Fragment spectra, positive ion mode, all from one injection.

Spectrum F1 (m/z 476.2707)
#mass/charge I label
84.081 1.00 C5H10N+
129.102 0.80 C6H13N2O+
476.271 0.65 C20H38N5O8+ (precursor)
260.197 0.13 C12H26N3O3+
86.096 0.13 C5H12N+
74.060 0.13 C3H8NO+
226.118 0.09 C10H16N3O3+
84.044 0.06 C4H6NO+
70.065 0.06 C4H8N+
244.129 0.06 C10H18N3O4+
209.091 0.06 C10H13N2O3+
56.050 0.05 C3H6N+
171.076 0.05 C7H11N2O3+
101.071 0.05 C4H9N2O+
345.176 0.04 C14H25N4O6+
458.262 0.04 C20H36N5O7+ (loss of H2O)
101.107 0.04 C5H13N2+
243.169 0.03
88.039 0.03
421.740 0.03
60.045 0.03
230.113 0.03
Interpretation: C20H38N5O8+; most likely C20H37N5O8 as [M+H]+. No structure assigned. Likely class: Polypeptides. Confidence 0.99. RT 118 s.
Ranked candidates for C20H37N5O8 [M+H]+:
CC(C)CC(NC(=O)C(CCCCN)NC(=O)C(CC(=O)O)NC(=O)C(N)C(C)O)C(=O)O (in silico) (9%)
CCC(C)C(NC(=O)C(CCCCN)NC(=O)C(CC(=O)O)NC(=O)C(N)C(C)O)C(=O)O (in silico) (4%)
not listed (87%)

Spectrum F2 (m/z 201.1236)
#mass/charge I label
86.096 1.00 C5H12N+
201.123 0.32 C9H17N2O3+ (precursor)
156.102 0.27 C8H14NO2+ (loss of CH3NO)
69.070 0.23 C5H9+
173.128 0.17 C8H17N2O2+ (loss of CO)
88.039 0.17 C3H6NO2+
96.081 0.15 C6H10N+
141.102 0.15 C7H13N2O+ (loss of C2H4O2)
155.975 0.10
70.029 0.10 C3H4NO+
98.024 0.09 C4H4NO2+
60.045 0.08 C2H6NO+
70.065 0.08 C4H8N+
177.957 0.07
132.959 0.05
183.113 0.05 C9H15N2O2+ (loss of H2O)
85.040 0.04 C3H5N2O+
102.948 0.04
110.096 0.04
138.091 0.04
114.948 0.04
96.938 0.04
Interpretation: Composition C9H17N2O3+; not identified further. Confidence 0.98. RT 120 s.

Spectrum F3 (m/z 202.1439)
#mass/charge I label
156.138 1.00 C9H18NO+ (loss of CH2O2)
202.144 0.16 C10H20NO3+ (precursor)
70.065 0.13 C4H8N+
100.076 0.12 C5H10NO+
87.068 0.07
82.065 0.06 C5H8N+
86.096 0.06
138.128 0.03
114.091 0.03 C6H12NO+ (loss of C4H8O2)
96.081 0.02 C6H10N+
72.081 0.02
128.143 0.02
55.054 0.02 C4H7+
69.070 0.02
84.081 0.01
Interpretation: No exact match. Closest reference: 1-Methylpiperidine-2-carboxylic acid, CN1CCCCC1C(=O)O ([M+H]+ 144.1019), shifted by +58.0419 (+C3H6O). Formula C10H19NO3, [M+H]+. The scaffold is a hypothesis. RT 122 s.

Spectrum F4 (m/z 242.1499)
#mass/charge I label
83.060 1.00 C4H7N2+
242.150 0.58 C11H20N3O3+ (precursor)
196.144 0.12 C10H18N3O+ (loss of CH2O2)
86.096 0.05 C5H12N+
56.050 0.04 C3H6N+
197.128 0.02
129.065 0.01
84.044 0.01
132.102 0.01
Interpretation: Composition C11H20N3O3+; not identified further. Likely class: Carboxylic acids and derivatives. Confidence 0.99. RT 122 s.

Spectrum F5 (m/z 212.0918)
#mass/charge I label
110.024 1.00 C5H4NO2+
69.070 0.88 C5H9+
166.086 0.68 C9H12NO2+ (loss of CH2O2)
98.024 0.29 C4H4NO2+
124.039 0.22 C6H6NO2+ (loss of C4H8O2)
73.065 0.08 C4H9O+
82.029 0.07 C4H4NO+
80.013 0.06 C4H2NO+
73.028 0.05 C3H5O2+
97.065 0.05 C6H9O+
202.154 0.03
212.093 0.03 C10H14NO4+ (precursor)
55.018 0.03
112.020 0.03
112.038 0.03
78.994 0.03
94.877 0.03
54.016 0.03
Interpretation: Composition C10H14NO4+; not identified further. Likely class: Carboxylic acids and derivatives. Confidence 1.00. RT 123 s.

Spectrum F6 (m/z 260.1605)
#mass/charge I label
242.150 1.00 C11H20N3O3+ (loss of H2O)
84.044 0.98 C4H6NO+
86.096 0.86 C5H12N+
83.060 0.75 C4H7N2+
243.134 0.62 C11H19N2O4+ (loss of NH3)
132.102 0.40 C6H14NO2+
197.128 0.40 C10H17N2O2+ (loss of CH5NO2)
101.071 0.12 C4H9N2O+
196.145 0.11 C10H18N3O+ (loss of CH2O2 + H2O)
260.160 0.09 C11H22N3O4+ (precursor)
56.050 0.06 C3H6N+
129.066 0.05 C5H9N2O2+
225.123 0.05 C11H17N2O3+ (loss of H2O + NH3)
141.066 0.03
60.045 0.02
173.128 0.02
219.133 0.02
91.061 0.02
214.156 0.02
113.071 0.02
198.112 0.01
130.049 0.01
Interpretation: C11H22N3O4+; most likely C11H21N3O4 as [M+H]+. No structure assigned. Likely class: Carboxylic acids and derivatives. Confidence 0.98. RT 124 s.
Ranked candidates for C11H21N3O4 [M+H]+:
Gln-Ile, CCC(C)C(NC(=O)C(N)CCC(N)=O)C(=O)O (10%)
Gln-Leu, CC(C)CC(NC(=O)C(N)CCC(N)=O)C(=O)O (6%)
not listed (84%)

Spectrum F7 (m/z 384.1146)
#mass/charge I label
252.072 1.00 C9H10N5O4+ (*n1cnc2c(NC(CC(=O)O)C(=O)O)ncnc21)
384.114 0.38 C14H18N5O8+ (precursor)
162.077 0.36 C7H8N5+
192.051 0.19 C7H6N5O2+
136.062 0.18 C5H6N5+ protonated adenine
188.056 0.11 C8H6N5O+
234.062 0.10 C9H8N5O3+
206.067 0.06
148.062 0.06 C6H6N5+
57.034 0.03
85.028 0.02 C4H5O2+
55.018 0.02
73.028 0.01 C3H5O2+
69.034 0.01
121.051 0.01 C5H5N4+
Interpretation: S-N6-succinyladenosine, C14H17N5O8, [M+H]+, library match (level 2). SMILES O=C(O)CC(Nc1ncnc2c1ncn2C1OC(CO)C(O)C1O)C(=O)O. Belongs to Nucleosides, nucleotides, and analogues / Purine nucleosides. RT 127 s.

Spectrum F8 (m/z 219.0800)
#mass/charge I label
60.045 1.00 C2H6NO+
86.096 0.63 C5H12N+
132.102 0.56 C6H14NO2+ (loss of C2HNOS)
116.053 0.47 C5H10NS+
173.128 0.31
99.026 0.25 C5H7S+
219.080 0.19 C8H15N2O3S+ (precursor)
202.053 0.18 C8H12NO3S+ (loss of NH3)
116.070 0.16 C5H10NO2+
58.065 0.12 C3H8N+
112.039 0.08 C5H6NO2+
70.065 0.08 C4H8N+
116.017 0.07 C4H6NOS+
201.123 0.07
58.995 0.05 C2H3S+
84.045 0.05 C4H6NO+
73.011 0.03
87.055 0.03
76.022 0.03
82.065 0.02
74.060 0.02
55.018 0.02
Interpretation: C8H15N2O3S+; most likely C8H14N2O3S as [M+H]+. No structure assigned. Likely class: Carboxylic acids and derivatives. Confidence 0.87. RT 129 s.

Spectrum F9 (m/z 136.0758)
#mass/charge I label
136.076 1.00 C8H10NO+ (precursor)
119.049 0.53 C8H7O+ (loss of NH3)
118.065 0.18 C8H8N+ (loss of H2O)
55.935 0.17
72.937 0.11
90.948 0.08
91.067 0.08
126.955 0.06
94.065 0.05 C6H8N+ (loss of C2H2O)
108.081 0.05 C7H10N+ (loss of CO)
80.049 0.04 C5H6N+ (loss of C3H4O)
53.940 0.04
107.049 0.04 C7H7O+ (loss of CH3N)
75.982 0.04
128.016 0.03
Interpretation: Composition C8H10NO+; not identified further. Confidence 0.99. RT 130 s.

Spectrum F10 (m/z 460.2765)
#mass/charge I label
129.102 1.00 C6H13N2O+
84.081 0.96 C5H10N+
460.274 0.52 C20H38N5O7+ (precursor)
260.196 0.24 C12H26N3O3+
102.055 0.20 C4H8NO2+
84.044 0.10 C4H6NO+
173.092 0.09 C7H13N2O3+
240.134 0.07 C11H18N3O3+
86.096 0.06 C5H12N+
155.081 0.05 C7H11N2O2+
201.087 0.04 C8H13N2O4+
147.112 0.04
243.169 0.03
70.065 0.03
101.107 0.03
329.181 0.03
72.081 0.03
130.086 0.03
56.050 0.02
442.264 0.02
258.145 0.02
347.192 0.02
Interpretation: C20H38N5O7+; most likely C20H37N5O7 as [M+H]+. No structure assigned. Likely class: Polypeptides. Confidence 1.00. RT 136 s.
Ranked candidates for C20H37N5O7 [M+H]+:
CC(C)CC(NC(=O)C(CCCCN)NC(=O)C(CCC(=O)O)NC(=O)C(C)N)C(=O)O (in silico) (13%)
CCC(C)C(NC(=O)C(CCCCN)NC(=O)C(CCC(=O)O)NC(=O)C(C)N)C(=O)O (in silico) (3%)
not listed (84%)

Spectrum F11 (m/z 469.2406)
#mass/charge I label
124.087 1.00 C6H10N3+
469.239 0.41 C20H33N6O7+ (precursor)
281.125 0.23 C12H17N4O4+
235.119 0.19
190.097 0.18 C10H12N3O+
451.229 0.14 C20H31N6O6+ (loss of H2O)
263.113 0.13
110.071 0.08 C5H8N3+
84.044 0.08 C4H6NO+
83.060 0.08 C4H7N2+
208.108 0.06 C10H14N3O2+
180.076 0.06 C8H10N3O2+
95.060 0.06 C5H7N2+
434.200 0.06
338.144 0.06
264.097 0.05 C12H14N3O4+
109.076 0.05 C6H9N2+
253.130 0.04 C11H17N4O3+
74.060 0.04 C3H8NO+
209.104 0.04 C9H13N4O2+
340.199 0.04
70.065 0.04
Interpretation: C20H33N6O7+; most likely C20H32N6O7 as [M+H]+. No structure assigned. Likely class: Polypeptides. Confidence 0.99. RT 137 s.

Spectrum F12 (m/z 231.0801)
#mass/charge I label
128.053 1.00 C6H10NS+
102.037 0.73 C4H8NS+
231.080 0.47 C9H15N2O3S+ (precursor)
86.096 0.16 C5H12N+
70.065 0.14 C4H8N+
71.069 0.07
95.073 0.06
72.081 0.06 C4H10N+
132.102 0.06 C6H14NO2+ (loss of C3HNOS)
58.995 0.04 C2H3S+
58.066 0.04 C3H8N+
94.065 0.04
86.006 0.04
113.029 0.03
143.118 0.03
116.115 0.02
71.096 0.02
Interpretation: Composition C9H15N2O3S+; not identified further. This ion alone may not settle the call. Confidence 0.97. RT 138 s.

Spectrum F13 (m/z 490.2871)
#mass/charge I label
84.081 1.00 C5H10N+
490.287 0.50 C21H40N5O8+ (precursor)
129.102 0.41 C6H13N2O+
240.134 0.09 C11H18N3O3+
86.096 0.08 C5H12N+
74.060 0.06 C3H8NO+
132.102 0.04 C6H14NO2+
56.050 0.04 C3H6N+
101.107 0.04 C5H13N2+
84.044 0.04 C4H6NO+
258.144 0.04
102.055 0.03
472.275 0.03
70.065 0.03
233.149 0.03
140.070 0.03
112.075 0.02
187.144 0.02
241.118 0.02
58.065 0.01
377.202 0.01
185.092 0.01
Interpretation: Composition C21H40N5O8+; not identified further. Confidence 1.00. RT 143 s.

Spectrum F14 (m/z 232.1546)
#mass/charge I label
85.028 1.00 C4H5O2+
232.154 0.37 C11H22NO4+ (precursor)
173.081 0.10 C8H13O4+ (loss of C3H9N)
60.081 0.09 C3H10N+
74.060 0.05
144.101 0.03 C7H14NO2+ (loss of C4H8O2)
71.049 0.02 C4H7O+
86.097 0.01
57.034 0.01 C3H5O+
Interpretation: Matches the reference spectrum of CAR 4:0: C11H22NO4, ion [M]+. Compound class: acylcarnitine. RT 146 s.

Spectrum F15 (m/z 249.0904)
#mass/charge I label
128.053 1.00 C6H10NS+
104.053 0.97 C4H10NS+
56.050 0.62 C3H6N+
102.037 0.53 C4H8NS+
231.080 0.49 C9H15N2O3S+ (loss of H2O)
86.096 0.44 C5H12N+
61.011 0.37 C2H5S+
87.100 0.31
88.039 0.31 C3H6NO2+
133.106 0.20
146.063 0.16 C6H12NOS+
132.102 0.16 C6H14NO2+
116.071 0.16 C5H10NO2+
202.126 0.15
70.065 0.14 C4H8N+
89.043 0.12
72.081 0.11 C4H10N+
88.076 0.11 C4H10NO+
141.102 0.10 C7H13N2O+
203.128 0.10
213.095 0.10
201.124 0.09 C9H17N2O3+ (loss of OS)
Interpretation: C9H17N2O4S+; most likely C9H16N2O4S as [M+H]+. No structure assigned. Likely class: Carboxylic acids and derivatives. Confidence 0.94. RT 146 s.

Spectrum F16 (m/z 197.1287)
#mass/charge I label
84.044 1.00 C4H6NO+
86.096 0.71 C5H12N+
197.128 0.16 C10H17N2O2+ (precursor)
129.066 0.11 C5H9N2O2+ (loss of C5H8)
141.066 0.08 C6H9N2O2+ (loss of C4H8)
152.107 0.08 C9H14NO+ (loss of CH3NO)
69.070 0.07 C5H9+
113.071 0.05 C5H9N2O+ (loss of C5H8O)
56.050 0.03
70.065 0.03
96.044 0.03
85.064 0.02
140.866 0.02
136.940 0.02
64.884 0.02
106.881 0.02
Interpretation: Composition C10H17N2O2+; not identified further. Likely class: Carboxylic acids and derivatives. Confidence 0.93. RT 148 s.
Ranked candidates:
N-(2-hydroxy-3-methylbutyl)-5-oxopyrrolidine-2-carboxamide, CC(C)C(O)CNC(=O)C1CCC(=O)N1 as [M+H-H2O]+ (6%)
Fasoracetam, O=C1CCC(C(=O)N2CCCCC2)N1 as [M+H]+ (6%)
N-(3-hydroxypentyl)-5-oxopyrrolidine-2-carboxamide, CCC(O)CCNC(=O)C1CCC(=O)N1 as [M+H-H2O]+ (3%)
not listed (85%)

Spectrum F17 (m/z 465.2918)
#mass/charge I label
74.060 1.00 C3H8NO+
233.149 0.89 C10H21N2O4+
86.096 0.26 C5H12N+
132.102 0.24 C6H14NO2+
70.065 0.09 C4H8N+
215.139 0.08 C10H19N2O3+
56.050 0.08 C3H6N+
84.081 0.07 C5H10N+
84.044 0.07 C4H6NO+
91.061 0.04
Interpretation: Composition C20H41N4O8+; not identified further. Likely class: Carboxylic acids and derivatives. Confidence 0.99. RT 148 s.

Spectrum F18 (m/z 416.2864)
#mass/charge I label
416.286 1.00 C19H38N5O5+ (precursor)
86.096 0.87 C5H12N+
129.102 0.47 C6H13N2O+
72.081 0.40 C4H10N+
84.081 0.31 C5H10N+
147.113 0.29 C6H15N2O2+
130.086 0.22 C6H12NO2+
70.065 0.16 C4H8N+
260.197 0.11 C12H26N3O3+
157.097 0.09 C7H13N2O2+
69.070 0.05 C5H9+
245.169 0.05
395.071 0.05
269.816 0.04
371.132 0.03
143.117 0.03
393.842 0.03
Interpretation: C19H38N5O5+; most likely C19H37N5O5 as [M+H]+. No structure assigned. Likely class: Polypeptides. Confidence 0.98. RT 150 s.

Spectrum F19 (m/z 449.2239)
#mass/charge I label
126.055 1.00 C6H8NO2+
84.044 0.88 C4H6NO+
246.145 0.58 C10H20N3O4+
70.065 0.40 C4H8N+
229.119 0.35 C10H17N2O4+
166.086 0.23 C9H12NO2+
204.087 0.22 C8H14NO5+
141.102 0.21 C7H13N2O+
203.102 0.18 C8H15N2O4+
69.070 0.14 C5H9+
187.107 0.13 C8H15N2O3+
86.096 0.12 C5H12N+
212.091 0.12 C10H14NO4+
110.024 0.12 C5H4NO2+
87.055 0.12 C3H7N2O+
200.139 0.11 C9H18N3O2+
138.055 0.11 C7H8NO2+
113.107 0.10 C6H13N2+
56.050 0.09 C3H6N+
235.118 0.08
91.061 0.08
84.081 0.07 C5H10N+
Interpretation: C18H33N4O9+; most likely C18H32N4O9 as [M+H]+. No structure assigned. Confidence 0.96. RT 150 s.
Ranked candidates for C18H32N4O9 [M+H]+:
CCC(C)C(NC(=O)C(N)CC(=O)NC1OC(CO)C(O)C(O)C1NC(C)=O)C(=O)O (in silico) (9%)
CC(=O)NC1C(NC(=O)CC(N)C(=O)NC(CC(C)C)C(=O)O)OC(CO)C(O)C1O (in silico) (3%)
not listed (88%)

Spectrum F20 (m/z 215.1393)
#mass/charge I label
84.044 1.00 C4H6NO+
86.096 0.92 C5H12N+
56.050 0.59 C3H6N+
215.140 0.46 C10H19N2O3+ (precursor)
132.102 0.39 C6H14NO2+ (loss of C4H5NO)
70.065 0.32 C4H8N+
58.065 0.29 C3H8N+
169.134 0.24 C9H17N2O+ (loss of CH2O2)
170.117 0.20 C9H16NO2+ (loss of CH3NO)
187.144 0.15 C9H19N2O2+ (loss of CO)
74.060 0.14 C3H8NO+
102.055 0.12 C4H8NO2+
95.086 0.10 C7H11+
141.139 0.10 C8H17N2+ (loss of C2H2O3)
91.067 0.09
152.107 0.09 C9H14NO+ (loss of CH5NO2)
197.129 0.08 C10H17N2O2+ (loss of H2O)
129.066 0.08 C5H9N2O2+ (loss of C5H10O)
74.096 0.07 C4H12N+
69.070 0.07 C5H9+
116.071 0.07 C5H10NO2+ (loss of C5H9NO)
55.054 0.06 C4H7+
Interpretation: Composition C10H19N2O3+; not identified further. Possibly formed in the source. Confidence 1.00. RT 150 s.

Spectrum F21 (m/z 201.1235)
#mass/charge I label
86.096 1.00 C5H12N+
201.123 0.33 C9H17N2O3+ (precursor)
156.102 0.30 C8H14NO2+ (loss of CH3NO)
141.102 0.24 C7H13N2O+ (loss of C2H4O2)
100.039 0.19 C4H6NO2+
96.081 0.16 C6H10N+
73.028 0.16 C3H5O2+
98.024 0.14 C4H4NO2+
138.091 0.09 C8H12NO+ (loss of CH5NO2)
70.065 0.09 C4H8N+
183.113 0.08 C9H15N2O2+ (loss of H2O)
69.070 0.08 C5H9+
88.039 0.08 C3H6NO2+
113.107 0.07 C6H13N2+ (loss of C3H4O3)
155.975 0.06
184.097 0.06 C9H14NO3+ (loss of NH3)
142.086 0.06 C7H12NO2+ (loss of C2H5NO)
70.029 0.06 C3H4NO+
177.956 0.04
85.039 0.04 C3H5N2O+
110.097 0.04
114.948 0.03
Interpretation: Best ion formula, uncertain: C9H17N2O3+. Confidence 0.89. RT 151 s.

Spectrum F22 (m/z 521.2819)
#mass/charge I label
243.134 1.00 C11H19N2O4+
86.096 0.67 C5H12N+
84.044 0.57 C4H6NO+
132.102 0.35 C6H14NO2+
197.128 0.35 C10H17N2O2+
261.144 0.24 C11H21N2O5+
102.055 0.11 C4H8NO2+
129.066 0.03
225.123 0.03
141.066 0.03
433.266 0.02
56.050 0.02
110.071 0.02
318.953 0.02
273.228 0.02
70.065 0.02
436.001 0.02
67.954 0.01
62.908 0.01
60.079 0.01
53.901 0.01
52.057 0.01
Interpretation: Composition C22H41N4O10+; not identified further. Likely class: Carboxylic acids and derivatives. Confidence 0.99. RT 152 s.

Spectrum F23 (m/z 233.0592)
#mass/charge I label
85.028 1.00 C4H5O2+
74.060 0.72 C3H8NO+
84.044 0.40 C4H6NO+
130.032 0.25 C5H8NOS+
114.037 0.17 C5H8NS+
169.061 0.16 C7H9N2O3+ (loss of CH4OS)
86.096 0.16 C5H12N+
233.059 0.15 C8H13N2O4S+ (precursor)
86.032 0.15
112.022 0.13 C5H6NS+
56.050 0.12 C3H6N+
132.102 0.12
60.081 0.09 C3H10N+
215.049 0.09 C8H11N2O3S+ (loss of H2O)
173.081 0.09 C8H13O4+ (loss of N2S)
76.039 0.06 C2H6NO2+
140.016 0.06 C6H6NOS+ (loss of C2H7NO3)
187.053 0.05 C7H11N2O2S+ (loss of CH2O2)
187.144 0.05
143.027 0.04 C5H7N2OS+ (loss of C3H6O3)
86.006 0.04 C3H4NS+
81.057 0.04
Interpretation: Best ion formula, uncertain: C8H13N2O4S+. Confidence 0.78. RT 157 s.

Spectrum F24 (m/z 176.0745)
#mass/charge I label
87.026 1.00 C4H7S+ (loss of C3H7NO2)
72.081 0.55 C4H10N+
58.065 0.52 C3H8N+
159.047 0.41 C7H11O2S+ (loss of NH3)
55.935 0.24
130.086 0.22 C6H12NO2+ (loss of CH2S)
58.995 0.19 C2H3S+
176.073 0.19 C7H14NO2S+ (precursor)
128.951 0.17
86.990 0.17 C3H3OS+ (loss of C4H11NO)
55.054 0.13 C4H7+
130.066 0.13
105.000 0.11 C3H5O2S+ (loss of C4H9N)
90.948 0.09
135.945 0.09
74.006 0.08 C2H4NS+
146.962 0.07
72.937 0.07
134.961 0.07
74.953 0.06
153.956 0.05
104.951 0.05
Interpretation: C7H14NO2S+; most likely C7H13NO2S as [M+H]+. No structure assigned. Likely class: Carboxylic acids and derivatives. Confidence 0.93. RT 160 s.
Ranked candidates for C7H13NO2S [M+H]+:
2-propyl-1,3-thiazolidine-4-carboxylic acid, CCCC1NC(C(=O)O)CS1 (10%)
2-propan-2-yl-1,3-thiazolidine-4-carboxylic acid, CC(C)C1NC(C(=O)O)CS1 (7%)
not listed (83%)

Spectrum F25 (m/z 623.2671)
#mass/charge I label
84.081 1.00 C5H10N+
623.266 0.91 C27H39N6O11+ (precursor)
129.102 0.91 C6H13N2O+
136.076 0.15 C8H10NO+
139.086 0.14 C7H11N2O+
240.133 0.13
84.044 0.11 C4H6NO+
442.193 0.11 C18H28N5O8+
355.161 0.10
222.124 0.10 C11H16N3O2+
182.081 0.06 C9H12NO3+
226.118 0.06 C10H16N3O3+
337.151 0.06
60.045 0.06 C2H6NO+
605.254 0.05 C27H37N6O10+ (loss of H2O)
70.065 0.04 C4H8N+
165.055 0.04 C9H9O3+
112.075 0.04 C6H10NO+
272.124 0.04 C11H18N3O5+
209.092 0.04
88.039 0.04
126.091 0.04
Interpretation: C27H39N6O11+; most likely C27H38N6O11 as [M+H]+. No structure assigned. Confidence 0.91. RT 163 s.
Ranked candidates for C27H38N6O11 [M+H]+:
NCCCCC(NC(=O)C1CCC(=O)N1)C(=O)NC(CC(=O)O)C(=O)NC(CO)C(=O)NC(Cc1ccc(O)cc1)C(=O)O (in silico) (20%)
not listed (80%)

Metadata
Organism: Homo sapiens
Mass spectrometer: Q Exactive
Treatment: before Trikafta
Clinical group: cystic fibrosis
Title: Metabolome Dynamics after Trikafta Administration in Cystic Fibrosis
